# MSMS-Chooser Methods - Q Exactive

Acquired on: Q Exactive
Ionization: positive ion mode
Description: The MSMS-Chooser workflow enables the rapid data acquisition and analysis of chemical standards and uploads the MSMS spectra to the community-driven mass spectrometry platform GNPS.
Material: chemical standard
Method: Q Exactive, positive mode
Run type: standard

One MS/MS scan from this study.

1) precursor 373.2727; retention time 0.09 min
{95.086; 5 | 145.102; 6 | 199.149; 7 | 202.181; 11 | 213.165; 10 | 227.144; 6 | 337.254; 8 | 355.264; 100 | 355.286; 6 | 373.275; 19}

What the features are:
1 (373.2727): Composition C24H37O3+; not identified further. Likely class: Steroids and steroid derivatives.
Peak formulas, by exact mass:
- 373.275 precursor
- 355.264 C24H35O2+ loss of H2O
- 337.254 C24H33O+ loss of 2 H2O
- 227.144 C16H19O+
- 213.165 C16H21+
- 199.149 C15H19+
- 145.102 C11H13+
- 95.086 C7H11+
